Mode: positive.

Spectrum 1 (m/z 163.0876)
92.0513|10.8
117.0600|10.9
118.0663|27.7 = C8H8N+ (loss of CH3NO)
120.0816|27.6 = C8H10N+ (loss of HNCO)
131.0633|10.0
133.0771|100.0 = C8H9N2+ (loss of CH2O)
134.0809|8.7
145.0767|71.3 = C9H9N2+ (loss of H2O)
146.0845|40.6 = C9H10N2+•
163.0876|67.8 = C9H11N2O+ precursor
ID: Ion C9H11N2O+, likely [M+H]+ of C9H10N2O; structure open. Estimated probability 0.97. Retention 0.4 min.

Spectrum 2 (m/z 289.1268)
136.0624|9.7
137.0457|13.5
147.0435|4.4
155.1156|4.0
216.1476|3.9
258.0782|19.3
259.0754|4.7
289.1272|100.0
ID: No annotation. Retention 0.5 min.

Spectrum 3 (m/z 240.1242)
164.0715|58.0 = C9H10NO2+ (loss of C3H8O2)
165.0794|21.6 = C9H11NO2+•
166.0511|41.0 = C8H8NO3+ (loss of C4H10O)
166.0875|100.0 = C9H12NO2+ (loss of C3H6O2)
196.0980|77.0 = C10H14NO3+ (loss of C2H4O)
208.0985|39.2 = C11H14NO3+ (loss of CH4O)
209.1060|19.3 = C11H15NO3+•
210.0779|29.8 = C10H12NO4+ (loss of C2H6)
210.1132|31.3 = C11H16NO3+ (loss of CH2O)
240.1247|81.2 = C12H18NO4+ precursor
ID: Ion formula C12H18NO4+; adduct and structure open. Estimated probability 0.99. Retention 0.5 min.

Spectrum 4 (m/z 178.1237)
118.0669|40.2 = C8H8N+ (loss of C3H8O)
119.0739|32.7 = C8H9N+•
120.0809|2.5
132.0817|4.5 = C9H10N+ (loss of C2H6O)
134.0978|100.0 = C9H12N+ (loss of C2H4O)
135.1010|11.0
136.1097|2.1
160.1143|2.5
162.0926|9.4 = C10H12NO+ (loss of CH4)
178.1242|59.2 = C11H16NO+ precursor
ID: Ion C11H16NO+, likely [M+H]+ of C11H15NO; structure open. Estimated probability 0.93. Retention 0.6 min.

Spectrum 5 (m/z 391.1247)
123.0453|22.5 = C7H7O2+
125.0243|56.6 = C6H5O3+
141.0553|17.5 = C7H9O3+
151.0402|77.2 = C8H7O3+
165.0557|20.5 = C9H9O3+
167.0351|10.7 = C8H7O4+
169.0507|15.1 = C8H9O4+
193.0507|13.0 = C10H9O4+
211.0616|100.0 = C10H11O5+
229.0708|18.5
ID: Ion C16H23O11+, likely [M+H]+ of C16H22O11; structure open. Likely class: Organooxygen compounds. Estimated probability 0.98. Retention 0.7 min.

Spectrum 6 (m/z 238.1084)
134.0607|2.5
138.0564|2.1
151.0643|30.6 = C8H9NO2+•
152.0684|1.8
166.0876|100.0 = C9H12NO2+ (loss of C3H4O2)
167.0884|8.1
178.0788|1.9
192.1017|7.4
225.1013|2.8
238.1085|57.2 = C12H16NO4+ precursor
ID: Best ion formula, uncertain: C12H16NO4+. Estimated probability 0.86. Retention 0.8 min.

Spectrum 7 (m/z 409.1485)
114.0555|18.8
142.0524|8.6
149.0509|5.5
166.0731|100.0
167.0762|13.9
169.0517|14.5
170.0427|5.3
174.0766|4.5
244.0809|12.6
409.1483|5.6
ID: Unassigned. Retention 0.8 min.

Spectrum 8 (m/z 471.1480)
163.0399|10.2 = C9H7O3+
292.1496|9.2
471.1483|100.0 = C19H28NaO12+ precursor
ID: Ion formula C19H28NaO12+; adduct and structure open. This ion alone may not settle the call. Estimated probability 0.97. Retention 1.0 min.

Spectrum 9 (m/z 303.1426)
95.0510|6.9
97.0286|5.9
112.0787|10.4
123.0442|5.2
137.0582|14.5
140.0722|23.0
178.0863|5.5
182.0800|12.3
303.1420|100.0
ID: Unassigned. Retention 1.1 min.

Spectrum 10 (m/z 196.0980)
91.0561|15.6
117.0584|26.8
118.0660|49.1 = C8H8N+ (loss of C2H6O3)
136.0766|10.5 = C8H10NO+ (loss of C2H4O2)
146.0612|100.0 = C9H8NO+ (loss of CH6O2)
164.0718|25.9 = C9H10NO2+ (loss of CH4O)
166.0508|20.8 = C8H8NO3+ (loss of C2H6)
178.0875|75.0 = C10H12NO2+ (loss of H2O)
180.0671|15.3 = C9H10NO3+ (loss of CH4)
196.0980|31.6 = C10H14NO3+ precursor
ID: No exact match. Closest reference: Dimetofrine, CNCC(O)c1cc(OC)c(O)c(OC)c1 ([M+H-H2O]+ 210.1125), shifted by -14.0157 (-CH2). (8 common, 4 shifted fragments) Ion formula C10H14NO3+. The formula is firmer than the structure. Retention 1.3 min.

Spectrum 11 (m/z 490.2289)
151.0397|48.9 = C8H7O3+
165.0557|100.0 = C9H9O3+
166.0587|10.4
167.0715|36.5 = C9H11O3+
183.0662|65.9 = C9H11O4+
184.0705|7.6
237.0764|16.3 = C12H13O5+
269.1035|13.9 = C13H17O6+
328.1762|35.9 = C16H26NO6+
490.2292|70.6 = C22H36NO11+ precursor
ID: Ion formula C22H36NO11+; adduct and structure open. Likely class: Prenol lipids. Estimated probability 0.99. Retention 1.6 min.
Ranked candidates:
C=CC1C(OC2OC(CO)C(O)C(O)C2O)OC=C(C(=O)OC)C1CC(=O)OCC[N+](C)(C)C as [M]+ (in silico): 0.14
C=C(C)CCOC(=O)CC1C(C(=O)OC)=COC(OC2OC(CO)C(O)C(O)C2O)C1=CC as [M+NH4]+: 0.13
none of these: 0.73

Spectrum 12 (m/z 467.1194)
123.0444|22.2 = C7H7O2+
149.0244|40.0 = C8H5O3+
153.0190|71.9 = C7H5O4+
167.0354|13.2 = C8H7O4+
195.0298|20.8 = C9H7O5+
231.0660|53.9 = C13H11O4+
259.0612|100.0 = C14H11O5+
260.0643|16.4
287.0557|32.4 = C15H11O6+
305.0661|32.2 = C15H13O7+
ID: Taxifolin 7-glucoside, O=C1c2c(O)cc(OC3OC(CO)C(O)C(O)C3O)cc2OC(c2ccc(O)c(O)c2)C1O or a close isomer (C21H22O12, [M+H]+). Likely class: Flavonoids. Estimated probability 0.94. Retention 1.9 min.
Ranked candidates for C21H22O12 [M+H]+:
Taxifolin 7-glucoside, O=C1c2c(O)cc(OC3OC(CO)C(O)C(O)C3O)cc2OC(c2ccc(O)c(O)c2)C1O: 0.08
Taxifolin-3-glucoside, O=C1c2c(O)cc(O)cc2OC(c2ccc(O)c(O)c2)C1OC1OC(CO)C(O)C(O)C1O: 0.05
O=C1c2c(O)cc(O)cc2OC(c2ccc(O)c(OC3OC(CO)C(O)C(O)C3O)c2)C1O: 0.04
none of these: 0.83

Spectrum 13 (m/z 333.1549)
81.0717|9.0
93.0713|7.4 = C7H9+
95.0869|2.5 = C7H11+
107.0874|6.3
109.0659|17.6 = C7H9O+
111.0811|20.3 = C7H11O+
135.0813|5.5 = C9H11O+
153.0919|100.0 = C9H13O2+
154.0951|8.0
171.1030|13.0 = C9H15O3+
ID: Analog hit: icariside B5 | CC1=CC(=O)CC(C)(C)C1(O)CCC(C)OC1OC(CO)C(O)C(O)C1O | [M+H]+ | delta -56.0626 | -C4H8. 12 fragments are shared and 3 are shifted. So [M+H]+ of C15H24O8. The scaffold is a hypothesis. Retention 2.1 min.

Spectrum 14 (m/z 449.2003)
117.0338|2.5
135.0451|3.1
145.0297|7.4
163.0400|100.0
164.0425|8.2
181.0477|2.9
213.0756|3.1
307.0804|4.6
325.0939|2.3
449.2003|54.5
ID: Not annotated. Retention 2.2 min.

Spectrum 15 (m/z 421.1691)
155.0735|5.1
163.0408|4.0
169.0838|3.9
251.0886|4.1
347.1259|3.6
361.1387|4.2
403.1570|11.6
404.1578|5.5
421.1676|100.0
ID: No confident match or formula. Retention 2.2 min.

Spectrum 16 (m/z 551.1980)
123.0437|3.0
151.0400|25.7 = C8H7O3+
165.0556|100.0 = C9H9O3+
166.0595|8.7
175.0392|2.6
183.0656|28.2 = C9H11O4+
193.0500|7.9 = C10H9O4+
207.0664|2.7
297.0971|5.6
353.1223|3.2
ID: Ion C23H35O15+, likely [M+H]+ of C23H34O15; structure open. Estimated probability 0.91. Retention 2.3 min.

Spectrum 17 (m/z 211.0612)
91.0553|5.9 = C7H7+
93.0714|5.1 = C7H9+
95.0506|26.2 = C6H7O+
119.0500|4.3 = C8H7O+ (loss of C2H4O4)
121.1030|6.1
123.0088|5.3
123.0450|12.4 = C7H7O2+ (loss of C3H4O3)
133.0280|5.2
151.0401|100.0 = C8H7O3+ (loss of C2H4O2)
152.0435|9.1
ID: Best ion formula, uncertain: C10H11O5+. Estimated probability 0.51. Retention 2.5 min.

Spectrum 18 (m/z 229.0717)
91.0558|2.3
95.0507|19.6 = C6H7O+
119.0497|6.5 = C8H7O+
123.0090|6.1
123.0449|14.8 = C7H7O2+
124.0505|2.4
147.0448|6.6 = C9H7O2+ (loss of CH6O4)
151.0400|100.0 = C8H7O3+ (loss of C2H6O3)
152.0444|6.2
167.0709|8.5 = C9H11O3+ (loss of CH2O3)
ID: Ion C10H13O6+, likely [M+H]+ of C10H12O6; structure open. Estimated probability 0.96. Retention 2.5 min.

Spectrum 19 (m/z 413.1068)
151.0430|5.8
181.0121|7.7 = C6H6NaO5+
185.0423|7.7 = C6H10NaO5+
207.0650|14.4 = C9H12NaO4+
223.0320|8.9
233.0440|20.8 = C10H10NaO5+
251.0532|100.0 = C10H12NaO6+
255.0869|13.7
369.1180|6.6 = C15H22NaO9+ (loss of CO2)
413.1123|44.4 = C16H22NaO11+ precursor
ID: C16H22O11, seen as [M+Na]+. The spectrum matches Secologanoside 7-methyl ester, OC1C(O)C(CO)OC(OC2OC=C(C(=O)O)C(CC(=O)O)C2C=C)C1O (MSI level 2). No standard was run, so an isomer is possible. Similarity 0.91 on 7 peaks. Retention 2.5 min.

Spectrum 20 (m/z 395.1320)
185.0433|8.5 = C6H10NaO5+
217.0485|9.5 = C10H10NaO4+
231.0675|4.2
232.0719|87.2 = C11H13NaO4+•
233.0791|37.8 = C11H14NaO4+
364.1145|8.9 = C16H21NaO8+•
365.1255|3.5
395.1331|100.0 = C17H24NaO9+ precursor
ID: Syringin, C17H24O9, [M+Na]+, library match (level 2). SMILES OC1C(O)C(CO)OC(Oc2c(OC)cc(C=CCO)cc2OC)C1O Regioisomers cannot be ruled out by MS2. Class: Organic oxygen compounds / Organooxygen compounds. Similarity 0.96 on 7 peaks. Retention 2.6 min.

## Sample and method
Source given for the study: food metagenome
Instrument: maXis
Sample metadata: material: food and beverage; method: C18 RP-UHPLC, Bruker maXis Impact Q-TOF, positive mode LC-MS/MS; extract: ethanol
Study: Global Foodomics dataset 3500
